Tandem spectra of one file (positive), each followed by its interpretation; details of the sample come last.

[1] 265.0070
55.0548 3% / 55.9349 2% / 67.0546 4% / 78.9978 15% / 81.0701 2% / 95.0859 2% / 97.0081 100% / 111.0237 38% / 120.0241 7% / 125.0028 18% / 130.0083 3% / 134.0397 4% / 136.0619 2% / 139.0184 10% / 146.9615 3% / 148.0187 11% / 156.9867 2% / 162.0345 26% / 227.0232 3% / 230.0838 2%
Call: No annotation. RT 11.1 min.

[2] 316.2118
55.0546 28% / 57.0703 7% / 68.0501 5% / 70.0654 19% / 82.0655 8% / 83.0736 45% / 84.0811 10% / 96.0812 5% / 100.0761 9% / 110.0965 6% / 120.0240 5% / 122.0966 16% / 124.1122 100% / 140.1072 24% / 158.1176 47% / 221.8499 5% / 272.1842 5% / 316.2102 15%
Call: Ion C16H30NO5+, likely [M+H]+ of C16H29NO5; structure open. Likely class: Pyrrolizidines. (p = 0.97). RT 11.4 min.
Peaks: 316.2102 = precursor; 158.1176 = C8H16NO2+; 140.1072 = C8H14NO+; 124.1122 = C8H14N+; 122.0966 = C8H12N+; 110.0965 = C7H12N+; 100.0761 = C5H10NO+; 96.0812 = C6H10N+; 84.0811 = C5H10N+; 82.0655 = C5H8N+; 70.0654 = C4H8N+; 68.0501 = C4H6N+; 57.0703 = C4H9+; 55.0546 = C4H7+
Candidates for C16H29NO5 [M+H]+, with the chance of each: 0.29 CC(C)CC(O)(C(=O)OCC1CC[N+]2([O-])CCCC12)C(C)O; 0.29 CCC(C)C(O)(C(=O)OCC1CC[N+]2([O-])CCCC12)C(C)O; 0.42 something else

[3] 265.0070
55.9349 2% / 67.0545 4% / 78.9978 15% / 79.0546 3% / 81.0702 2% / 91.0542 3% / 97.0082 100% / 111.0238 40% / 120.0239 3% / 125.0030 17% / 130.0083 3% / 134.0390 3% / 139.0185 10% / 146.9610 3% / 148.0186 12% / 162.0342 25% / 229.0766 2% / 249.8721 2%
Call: Unassigned. RT 12.1 min.

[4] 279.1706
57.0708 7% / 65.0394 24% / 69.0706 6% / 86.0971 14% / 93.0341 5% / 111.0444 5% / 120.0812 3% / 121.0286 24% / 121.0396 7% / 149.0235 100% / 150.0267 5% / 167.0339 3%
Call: Ion C15H23N2O3+, likely [M+H]+ of C15H22N2O3; structure open. Likely class: Carboxylic acids and derivatives. (p = 0.94). RT 12.4 min.
Peaks: 149.0235 = C8H5O3+; 121.0396 = C6H5N2O+; 121.0286 = C7H5O2+; 111.0444 = C6H7O2+; 93.0341 = C6H5O+; 86.0971 = C5H12N+; 69.0706 = C5H9+; 65.0394 = C5H5+; 57.0708 = C4H9+
Candidates for C15H22N2O3 [M+H]+, with the chance of each: 0.05 H-Leu-Phe-OH, CC(C)CC(N)C(=O)NC(Cc1ccccc1)C(=O)O; 0.05 H-Phe-Leu-OH, CC(C)CC(NC(=O)C(N)Cc1ccccc1)C(=O)O; 0.90 something else

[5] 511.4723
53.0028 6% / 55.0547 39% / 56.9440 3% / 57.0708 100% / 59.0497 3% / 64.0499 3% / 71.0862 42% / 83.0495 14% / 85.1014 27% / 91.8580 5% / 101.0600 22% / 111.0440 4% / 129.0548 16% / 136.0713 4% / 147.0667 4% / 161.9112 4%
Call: Composition C32H63O4+; not identified further. Likely class: Fatty Acyls. (p = 0.98). RT 12.8 min.
Peaks: 129.0548 = C6H9O3+; 101.0600 = C5H9O2+; 85.1014 = C6H13+; 83.0495 = C5H7O+; 71.0862 = C5H11+; 57.0708 = C4H9+; 55.0547 = C4H7+; 53.0028 = C3HO+

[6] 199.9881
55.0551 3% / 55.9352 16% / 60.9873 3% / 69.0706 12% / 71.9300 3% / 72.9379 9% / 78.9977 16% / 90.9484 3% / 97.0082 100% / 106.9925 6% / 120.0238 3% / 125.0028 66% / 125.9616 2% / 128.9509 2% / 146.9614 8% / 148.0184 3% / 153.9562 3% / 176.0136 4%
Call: Not annotated. RT 12.9 min.

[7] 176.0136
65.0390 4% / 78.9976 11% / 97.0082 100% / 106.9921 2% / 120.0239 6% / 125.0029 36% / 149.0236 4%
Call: No annotation. RT 13.9 min.

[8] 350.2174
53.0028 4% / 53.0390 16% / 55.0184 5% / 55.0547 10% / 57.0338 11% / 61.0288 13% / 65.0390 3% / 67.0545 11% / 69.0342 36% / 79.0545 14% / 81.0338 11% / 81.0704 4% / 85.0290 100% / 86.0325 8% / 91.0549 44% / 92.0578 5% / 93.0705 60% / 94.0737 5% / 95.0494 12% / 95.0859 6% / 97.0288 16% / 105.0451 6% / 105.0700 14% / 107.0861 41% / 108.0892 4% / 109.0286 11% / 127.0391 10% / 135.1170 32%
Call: Ion C16H32NO7+, likely [M+NH4]+ of C16H28O7; structure open. Likely class: Prenol lipids. (p = 0.95). RT 15.1 min.
Peaks: 135.1170 = C10H15+; 127.0391 = C6H7O3+; 109.0286 = C6H5O2+; 107.0861 = C8H11+; 105.0700 = C8H9+; 97.0288 = C5H5O2+; 95.0859 = C7H11+; 95.0494 = C6H7O+; 93.0705 = C7H9+; 91.0549 = C7H7+; 85.0290 = C4H5O2+; 81.0704 = C6H9+; 81.0338 = C5H5O+; 79.0545 = C6H7+; 69.0342 = C4H5O+; 67.0545 = C5H7+; 61.0288 = C2H5O2+; 57.0338 = C3H5O+; 55.0547 = C4H7+; 55.0184 = C3H3O+; 53.0390 = C4H5+; 53.0028 = C3HO+

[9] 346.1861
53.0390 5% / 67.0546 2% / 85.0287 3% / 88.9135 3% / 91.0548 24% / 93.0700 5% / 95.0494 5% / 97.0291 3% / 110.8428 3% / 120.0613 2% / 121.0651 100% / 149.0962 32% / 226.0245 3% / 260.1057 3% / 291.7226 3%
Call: Ion C16H28NO7+, likely [M+NH4]+ of C16H24O7; structure open. (p = 0.91). RT 15.7 min.
Peaks: 149.0962 = C10H13O+; 121.0651 = C8H9O+; 95.0494 = C6H7O+; 93.0700 = C7H9+; 91.0548 = C7H7+; 53.0390 = C4H5+

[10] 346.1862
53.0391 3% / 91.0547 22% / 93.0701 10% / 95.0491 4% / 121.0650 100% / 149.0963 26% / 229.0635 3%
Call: Ion C16H28NO7+, likely [M+NH4]+ of C16H24O7; structure open. (p = 0.92). RT 16.1 min.
Peaks: 149.0963 = C10H13O+; 121.0650 = C8H9O+; 95.0491 = C6H7O+; 93.0701 = C7H9+; 91.0547 = C7H7+

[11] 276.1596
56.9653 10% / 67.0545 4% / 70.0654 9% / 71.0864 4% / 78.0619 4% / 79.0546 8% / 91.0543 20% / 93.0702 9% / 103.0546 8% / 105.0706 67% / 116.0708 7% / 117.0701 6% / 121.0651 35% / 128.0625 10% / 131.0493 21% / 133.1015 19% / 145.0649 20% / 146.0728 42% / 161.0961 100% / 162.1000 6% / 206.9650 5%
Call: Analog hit: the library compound | CCC(=O)NC1CCc2cccc(OC)c2C1 | [M+H]+ | delta +42.0106 | +C2H2O. 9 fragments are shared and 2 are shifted. Ion C16H22NO3+, neutral C16H21NO3. The scaffold is a hypothesis. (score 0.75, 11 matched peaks). RT 16.4 min.
Peaks: 161.0961 = C11H13O+; 146.0728 = C10H10O+•; 145.0649 = C10H9O+; 131.0493 = C9H7O+; 121.0651 = C8H9O+; 117.0701 = C9H9+; 116.0708 = C5H10NO2+; 105.0706 = C8H9+; 103.0546 = C8H7+; 91.0543 = C7H7+; 79.0546 = C6H7+

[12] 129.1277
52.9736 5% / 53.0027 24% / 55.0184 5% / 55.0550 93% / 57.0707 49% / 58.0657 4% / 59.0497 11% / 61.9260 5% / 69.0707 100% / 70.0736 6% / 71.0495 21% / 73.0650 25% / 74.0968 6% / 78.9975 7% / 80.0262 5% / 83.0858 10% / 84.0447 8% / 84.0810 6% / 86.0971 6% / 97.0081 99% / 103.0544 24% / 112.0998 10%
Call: Ion C8H17O+, likely [M+H]+ of C8H16O; structure open. Likely class: Organooxygen compounds. (p = 0.96). RT 17.6 min.
Peaks: 83.0858 = C6H11+ (loss of C2H6O); 73.0650 = C4H9O+ (loss of C4H8); 71.0495 = C4H7O+ (loss of C4H10); 69.0707 = C5H9+ (loss of C3H8O); 59.0497 = C3H7O+ (loss of C5H10); 57.0707 = C4H9+ (loss of C4H8O); 55.0550 = C4H7+ (loss of C4H10O)
Candidates for C8H16O [M+H]+, with the chance of each: 0.15 CC(C)=CCCC(C)O; 0.11 2-Ethylhexanal, CCCCC(C=O)CC; 0.11 1-Octen-3-ol, C=CC(O)CCCCC; 0.05 3,5-dimethylhex-1-en-3-ol, C=CC(C)(O)CC(C)C; 0.58 something else

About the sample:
Instrument: Thermo-Fisher Q-Orbitrap MS/MS
Preparation in this study: UHPLC-Q-Exactive Orbitrap MS/MS of Chinese medicine extracts.
Study: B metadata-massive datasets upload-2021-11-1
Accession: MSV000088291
